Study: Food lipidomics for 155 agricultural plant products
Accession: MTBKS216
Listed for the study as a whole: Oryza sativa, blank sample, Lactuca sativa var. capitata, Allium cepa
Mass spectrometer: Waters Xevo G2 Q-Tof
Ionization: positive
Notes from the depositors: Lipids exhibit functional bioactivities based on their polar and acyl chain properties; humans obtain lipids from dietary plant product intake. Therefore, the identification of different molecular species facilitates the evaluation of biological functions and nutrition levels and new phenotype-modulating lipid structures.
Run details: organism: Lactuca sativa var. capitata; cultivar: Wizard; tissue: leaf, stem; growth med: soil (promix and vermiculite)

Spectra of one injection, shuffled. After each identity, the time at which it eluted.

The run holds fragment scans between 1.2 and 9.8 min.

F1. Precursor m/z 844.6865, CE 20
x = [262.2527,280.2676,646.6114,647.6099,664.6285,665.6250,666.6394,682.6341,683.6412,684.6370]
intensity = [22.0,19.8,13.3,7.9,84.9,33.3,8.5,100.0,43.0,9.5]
label = ["C18H32N+","","C42H80NO3+ (loss of C6H14O7)","C46H79O+ (loss of C2H15NO9)","C42H82NO4+ (loss of C6H12O6)","C46H81O2+ (loss of C2H13NO8)","C42H84NO4+ (loss of C6H10O6)","C42H84NO5+ (loss of C6H10O5)","","C45H82NO3+ (loss of C3H12O7)"]
Annotation: Ion C48H94NO10+, likely [M+H]+ of C48H93NO10; structure open. Likely class: Sphingolipids. Estimated probability 0.96. RT = 5.3 min

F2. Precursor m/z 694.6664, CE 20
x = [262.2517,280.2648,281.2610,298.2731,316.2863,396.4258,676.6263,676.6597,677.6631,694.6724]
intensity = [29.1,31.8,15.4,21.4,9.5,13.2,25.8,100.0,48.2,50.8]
label = ["C18H32N+","C18H34NO+","","C18H36NO2+","C18H38NO3+","","","C44H86NO3+ (loss of H2O)","","C44H88NO4+ precursor"]
Annotation: Ion C44H88NO4+, likely [M+H]+ of C44H87NO4; structure open. Likely class: Sphingolipids. Estimated probability 0.95. RT = 6.4 min

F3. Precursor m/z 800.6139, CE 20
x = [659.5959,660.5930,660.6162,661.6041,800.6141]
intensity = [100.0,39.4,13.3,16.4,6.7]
label = ["C43H79O4+ (loss of C2H8NO4P)","C42H78NO4+ (loss of C3H9O4P)","","","C45H87NO8P+ precursor"]
Annotation: Lipid: PE 40:2 (C45H86NO8P, [M+H]+). RT = 5.5 min

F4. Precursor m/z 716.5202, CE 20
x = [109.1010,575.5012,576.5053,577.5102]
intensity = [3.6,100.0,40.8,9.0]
label = ["","C37H67O4+ (loss of C2H8NO4P)","",""]
Annotation: phosphatidylethanolamine; PE 34:2; C39H74NO8P; [M+H]+. RT = 4.2 min

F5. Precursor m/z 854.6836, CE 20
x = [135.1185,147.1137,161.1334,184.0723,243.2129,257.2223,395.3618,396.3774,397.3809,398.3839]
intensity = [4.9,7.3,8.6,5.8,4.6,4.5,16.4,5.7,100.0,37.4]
label = ["C10H15+","","C12H17+","","C18H27+","","","","C29H49+",""]
Annotation: Ion C53H92NO7+, likely [M+NH4]+ of C53H88O7; structure open. Likely class: Steroids and steroid derivatives. Estimated probability 0.93. RT = 5.7 min.
Possible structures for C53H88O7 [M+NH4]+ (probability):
  CCCCCC=CCC=CCC=CCCCCC(=O)OCC1OC(OC2CCC3(C)C(=CCC4C3CCC3(C)C(C(C)CCC(CC)C(C)C)CCC43)C2)C(O)C(O)C1O (in silico) (0.15)
  other (0.85)

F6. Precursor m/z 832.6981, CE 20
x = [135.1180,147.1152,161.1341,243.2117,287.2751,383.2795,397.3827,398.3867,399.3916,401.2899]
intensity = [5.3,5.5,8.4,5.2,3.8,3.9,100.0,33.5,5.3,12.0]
label = ["C10H15+","C11H15+","C12H17+","C18H27+","C21H35+","C22H39O5+","C29H49+","","","C22H41O6+"]
Annotation: Putatively Sitoindoside I (C51H90O7, [M+NH4]+): C(CCCCCCCCCC)CCCCC(=O)OCC1OC(OC2CCC3(C)C(=CCC4C3CCC3(C)C(C(C)CCC(CC)C(C)C)CCC43)C2)C(O)C(O)C1O The spectrum does not place double bonds or branches. Compound class: Lipids and lipid-like molecules > Steroids and steroid derivatives. RT = 6.2 min

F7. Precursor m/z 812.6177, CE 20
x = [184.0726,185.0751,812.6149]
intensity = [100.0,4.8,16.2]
label = ["C5H15NO4P+","","C46H87NO8P+ precursor"]
Annotation: [M+H]+ of PC 38:3, C46H86NO8P (rule-based lipid annotation). RT = 4.7 min

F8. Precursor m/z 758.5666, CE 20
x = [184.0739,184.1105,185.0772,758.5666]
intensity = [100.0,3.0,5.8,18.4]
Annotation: phosphatidylcholine; PC 34:2; C42H80NO8P; [M+H]+. RT = 4.2 min

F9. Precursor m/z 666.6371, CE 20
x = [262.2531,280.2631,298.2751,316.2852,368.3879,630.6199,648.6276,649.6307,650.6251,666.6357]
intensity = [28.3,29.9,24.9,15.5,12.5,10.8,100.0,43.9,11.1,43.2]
label = ["C18H32N+","C18H34NO+","C18H36NO2+","C18H38NO3+","C24H50NO+","C42H80NO2+ (loss of 2 H2O)","C42H82NO3+ (loss of H2O)","","","C42H84NO4+ precursor"]
Annotation: The ion is C42H84NO4+. Likely class: Sphingolipids. Estimated probability 1.00. RT = 5.9 min

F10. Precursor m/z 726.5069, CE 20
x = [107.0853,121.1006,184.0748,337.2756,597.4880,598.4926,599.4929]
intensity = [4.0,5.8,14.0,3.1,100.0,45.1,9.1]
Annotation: The ion is C40H73NO8P+. Likely class: Glycerophospholipids. Estimated probability 0.98. RT = 3.7 min

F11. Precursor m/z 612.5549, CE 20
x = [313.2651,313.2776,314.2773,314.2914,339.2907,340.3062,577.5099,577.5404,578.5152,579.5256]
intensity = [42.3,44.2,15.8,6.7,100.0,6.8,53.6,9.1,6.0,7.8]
label = ["","","","","C21H39O3+","","","","",""]
Annotation: The ion is C37H74NO5+. Likely class: Glycerolipids. Estimated probability 1.00. RT = 5.4 min

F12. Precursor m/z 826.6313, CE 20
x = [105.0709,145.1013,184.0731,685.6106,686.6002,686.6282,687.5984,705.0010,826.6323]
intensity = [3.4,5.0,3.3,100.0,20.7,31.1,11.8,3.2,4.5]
label = ["","C11H13+","","C45H81O4+ (loss of C2H8NO4P)","","","","","C47H89NO8P+ precursor"]
Annotation: Fragments are those of a phosphatidylethanolamine. Mass fits PE 42:3, C47H88NO8P, as [M+H]+. RT = 5.8 min

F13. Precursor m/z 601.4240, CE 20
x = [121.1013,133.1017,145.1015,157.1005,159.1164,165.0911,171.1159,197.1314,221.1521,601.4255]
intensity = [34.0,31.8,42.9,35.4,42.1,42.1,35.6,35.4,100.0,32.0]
label = ["","C10H13+","C11H13+","C12H13+","C12H15+","C10H13O2+","C13H15+","C15H17+","C14H21O2+","C40H57O4+ precursor"]
Annotation: The ion is C40H57O4+. Likely class: Prenol lipids. Estimated probability 1.00. RT = 2.7 min

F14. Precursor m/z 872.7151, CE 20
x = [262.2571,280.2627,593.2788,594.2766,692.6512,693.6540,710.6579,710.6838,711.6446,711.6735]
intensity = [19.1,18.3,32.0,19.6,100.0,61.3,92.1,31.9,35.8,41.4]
label = ["","C18H34NO+","","","C44H86NO4+ (loss of C6H12O6)","C48H85O2+ (loss of C2H13NO8)","","C48H88NO2+ (loss of C2H10O8)","C44H87O6+ (loss of C6H11NO4)",""]
Annotation: Ion C50H98NO10+, likely [M+H]+ of C50H97NO10; structure open. Likely class: Sphingolipids. Estimated probability 0.94. RT = 5.7 min

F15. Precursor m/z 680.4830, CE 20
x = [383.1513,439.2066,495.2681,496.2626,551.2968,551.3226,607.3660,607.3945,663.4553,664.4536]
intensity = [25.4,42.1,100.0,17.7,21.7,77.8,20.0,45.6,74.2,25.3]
label = ["","C26H32O4P+","C30H40O4P+ (loss of C12H27N)","C29H39NO4P+ (loss of C13H28)","","C34H48O4P+ (loss of C8H19N)","","C38H56O4P+ (loss of C4H11N)","C42H64O4P+ (loss of NH3)","C41H63NO4P+ (loss of CH4)"]
Annotation: The ion is C42H67NO4P+. This ion alone may not settle the call. Estimated probability 0.95. RT = 5.1 min

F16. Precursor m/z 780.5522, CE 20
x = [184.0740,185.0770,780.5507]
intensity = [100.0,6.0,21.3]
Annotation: Ion C44H79NO8P+, likely [M+H]+ of C44H78NO8P; structure open. Likely class: Glycerophospholipids. Estimated probability 0.99. RT = 3.8 min

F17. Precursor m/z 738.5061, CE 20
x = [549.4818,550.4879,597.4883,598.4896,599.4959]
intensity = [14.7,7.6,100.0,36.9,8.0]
label = ["","","C39H65O4+ (loss of C2H8NO4P)","",""]
Annotation: Fragments are those of a phosphatidylethanolamine. Mass fits PE 36:5, C41H72NO8P, as [M+H]+. RT = 3.8 min

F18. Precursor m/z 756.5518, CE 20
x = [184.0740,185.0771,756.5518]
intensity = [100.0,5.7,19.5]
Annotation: phosphatidylcholine; PC 34:3; C42H78NO8P; [M+H]+. RT = 3.9 min

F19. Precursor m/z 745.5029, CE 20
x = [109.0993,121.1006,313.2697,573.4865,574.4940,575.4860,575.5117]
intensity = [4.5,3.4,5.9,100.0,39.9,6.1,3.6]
label = ["C8H13+","","","C37H65O4+ (loss of C3H9O6P)","","",""]
Annotation: Ion C40H74O10P+, likely [M+H]+ of C40H73O10P; structure open. Likely class: Glycerophospholipids. Estimated probability 0.98. RT = 3.6 min

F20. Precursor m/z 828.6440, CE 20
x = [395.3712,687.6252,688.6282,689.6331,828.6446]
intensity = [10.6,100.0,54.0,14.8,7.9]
label = ["C29H47+","C45H83O4+ (loss of C2H8NO4P)","","","C47H91NO8P+ precursor"]
Annotation: Level 3: PE 42:2 | C47H90NO8P | [M+H]+. RT = 6.0 min

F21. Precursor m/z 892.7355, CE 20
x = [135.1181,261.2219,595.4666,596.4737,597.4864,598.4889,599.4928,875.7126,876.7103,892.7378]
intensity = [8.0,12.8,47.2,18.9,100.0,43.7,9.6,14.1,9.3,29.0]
label = ["C10H15+","C18H29O+","C39H63O4+","C38H62NO4+","C39H65O4+","","","C57H95O6+ (loss of NH3)","C56H94NO6+ (loss of CH4)","C57H98NO6+ precursor"]
Annotation: The ion is C57H98NO6+. Likely class: Glycerolipids. Estimated probability 0.99. RT = 7.4 min

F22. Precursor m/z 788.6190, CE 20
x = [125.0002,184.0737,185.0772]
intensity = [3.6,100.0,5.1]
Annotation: PC 36:1, C44H86NO8P, [M+H]+; phosphatidylcholine by its class-specific fragments. RT = 5.0 min

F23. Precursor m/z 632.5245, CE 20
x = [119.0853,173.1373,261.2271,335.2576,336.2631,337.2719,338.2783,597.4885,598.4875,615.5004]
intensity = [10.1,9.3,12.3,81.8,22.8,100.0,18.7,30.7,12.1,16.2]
label = ["C9H11+","","","C21H35O3+","","C21H37O3+","","C39H65O4+ (loss of H2O + NH3)","C38H64NO4+ (loss of CH6O)","C39H67O5+ (loss of NH3)"]
Annotation: DG 18:2_18:3, C39H66O5, [M+NH4]+; diacylglycerol by its class-specific fragments. RT = 4.6 min

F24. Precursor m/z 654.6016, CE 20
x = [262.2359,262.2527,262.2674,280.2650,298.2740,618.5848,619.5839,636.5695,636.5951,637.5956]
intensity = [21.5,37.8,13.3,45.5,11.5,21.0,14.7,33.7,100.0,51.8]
label = ["C14H32NO3+","C18H32N+","","C18H34NO+","C18H36NO2+","C40H76NO3+ (loss of 2 H2O)","","","C40H78NO4+ (loss of H2O)",""]
Annotation: Ion C40H80NO5+, likely [M+H]+ of C40H79NO5; structure open. Likely class: Sphingolipids. Estimated probability 0.95. RT = 5.2 min

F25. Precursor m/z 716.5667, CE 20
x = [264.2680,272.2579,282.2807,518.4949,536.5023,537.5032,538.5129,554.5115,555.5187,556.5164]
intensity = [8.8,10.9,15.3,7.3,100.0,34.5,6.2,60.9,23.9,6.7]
label = ["C18H34N+","C16H34NO2+","C18H36NO+","C34H64NO2+ (loss of C6H14O7)","C34H66NO3+ (loss of C6H12O6)","","","C34H68NO4+ (loss of C6H10O5)","C38H67O2+ (loss of C2H11NO7)",""]
Annotation: Ion C40H78NO9+, likely [M+H]+ of C40H77NO9; structure open. Likely class: Sphingolipids. Estimated probability 0.98. RT = 3.9 min

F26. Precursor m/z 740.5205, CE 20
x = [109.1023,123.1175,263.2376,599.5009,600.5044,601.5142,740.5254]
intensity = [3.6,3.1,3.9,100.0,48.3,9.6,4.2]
label = ["","","","C39H67O4+ (loss of C2H8NO4P)","","","C41H75NO8P+ precursor"]
Annotation: phosphatidylethanolamine; PE 36:4; C41H74NO8P; [M+H]+. RT = 4.0 min

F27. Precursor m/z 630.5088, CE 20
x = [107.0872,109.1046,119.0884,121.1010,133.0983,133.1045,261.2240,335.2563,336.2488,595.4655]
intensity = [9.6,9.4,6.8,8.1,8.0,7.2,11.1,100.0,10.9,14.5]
label = ["C8H11+","","","","","","C18H29O+","C21H35O3+","","C39H63O4+ (loss of H2O + NH3)"]
Annotation: Lipid: DG 18:3_18:3 (C39H64O5, [M+NH4]+). RT = 4.3 min

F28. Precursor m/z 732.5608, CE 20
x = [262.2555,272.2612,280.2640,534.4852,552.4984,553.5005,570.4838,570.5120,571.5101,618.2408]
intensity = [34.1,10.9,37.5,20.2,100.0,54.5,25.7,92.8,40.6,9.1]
label = ["C18H32N+","C16H34NO2+","C18H34NO+","C34H64NO3+ (loss of C6H14O7)","C34H66NO4+ (loss of C6H12O6)","C38H65O2+ (loss of C2H13NO8)","C37H64NO3+ (loss of C3H14O7)","C34H68NO5+ (loss of C6H10O5)","C38H67O3+ (loss of C2H11NO7)",""]
Annotation: Ion C40H78NO10+, likely [M+H]+ of C40H77NO10; structure open. Likely class: Sphingolipids. Estimated probability 0.94. RT = 3.7 min

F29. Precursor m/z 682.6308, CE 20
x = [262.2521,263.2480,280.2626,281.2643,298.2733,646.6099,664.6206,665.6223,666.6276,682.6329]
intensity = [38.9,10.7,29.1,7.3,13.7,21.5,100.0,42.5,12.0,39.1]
label = ["C18H32N+","","C18H34NO+","","C18H36NO2+","C42H80NO3+ (loss of 2 H2O)","C42H82NO4+ (loss of H2O)","","","C42H84NO5+ precursor"]
Annotation: Ion C42H84NO5+, likely [M+H]+ of C42H83NO5; structure open. Likely class: Sphingolipids. Estimated probability 0.98. RT = 5.7 min

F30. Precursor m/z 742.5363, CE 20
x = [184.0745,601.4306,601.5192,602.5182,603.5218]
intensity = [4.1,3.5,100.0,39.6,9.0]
label = ["","","C39H69O4+ (loss of C2H8NO4P)","C38H68NO4+ (loss of C3H9O4P)",""]
Annotation: PE 36:3, C41H76NO8P, [M+H]+; phosphatidylethanolamine by its class-specific fragments. RT = 4.3 min

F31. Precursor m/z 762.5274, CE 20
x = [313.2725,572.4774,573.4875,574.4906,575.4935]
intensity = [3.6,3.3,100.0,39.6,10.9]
label = ["","","C37H65O4+ (loss of C3H12NO6P)","",""]
Annotation: The ion is C40H77NO10P+. Likely class: Glycerophospholipids. Estimated probability 0.98. RT = 3.6 min

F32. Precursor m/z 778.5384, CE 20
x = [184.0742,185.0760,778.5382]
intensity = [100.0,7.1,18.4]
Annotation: Ion C44H77NO8P+, likely [M+H]+ of C44H76NO8P; structure open. Likely class: Glycerophospholipids. Estimated probability 0.96. RT = 3.6 min

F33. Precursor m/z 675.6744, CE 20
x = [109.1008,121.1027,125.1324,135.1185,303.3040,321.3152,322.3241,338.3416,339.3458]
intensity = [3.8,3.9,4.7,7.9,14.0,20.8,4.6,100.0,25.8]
label = ["","","C9H17+","C10H15+","","C22H41O+","","C22H44NO+",""]
Annotation: The ion is C44H87N2O2+. Likely class: Fatty Acyls. Estimated probability 0.99. RT = 3.3 min

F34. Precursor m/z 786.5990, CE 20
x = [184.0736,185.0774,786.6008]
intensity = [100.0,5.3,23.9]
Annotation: The ion is C44H85NO8P+. Likely class: Glycerophospholipids. Estimated probability 1.00. RT = 4.6 min

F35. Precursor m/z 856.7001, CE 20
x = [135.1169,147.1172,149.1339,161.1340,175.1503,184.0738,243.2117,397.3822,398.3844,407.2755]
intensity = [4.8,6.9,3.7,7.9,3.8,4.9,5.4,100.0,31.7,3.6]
label = ["C10H15+","C11H15+","C11H17+","C12H17+","","","C18H27+","C29H49+","",""]
Annotation: [M+NH4]+ of *OCC1OC(OC2CCC3(C)C(=CCC4C3CCC3(C)C(C(C)CCC(CC)C(C)C)CCC43)C2)C(O)C(O)C1O with * = one 18:2 acyl chain, C53H90O7; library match, given at the level the spectrum supports. Double-bond position and branching are not determined. RT = 6.0 min

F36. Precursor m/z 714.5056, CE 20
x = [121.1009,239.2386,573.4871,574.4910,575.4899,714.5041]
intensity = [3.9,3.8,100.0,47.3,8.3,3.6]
label = ["","","C37H65O4+ (loss of C2H8NO4P)","","","C39H73NO8P+ precursor"]
Annotation: phosphatidylethanolamine; PE 34:3; C39H72NO8P; [M+H]+. RT = 4.0 min
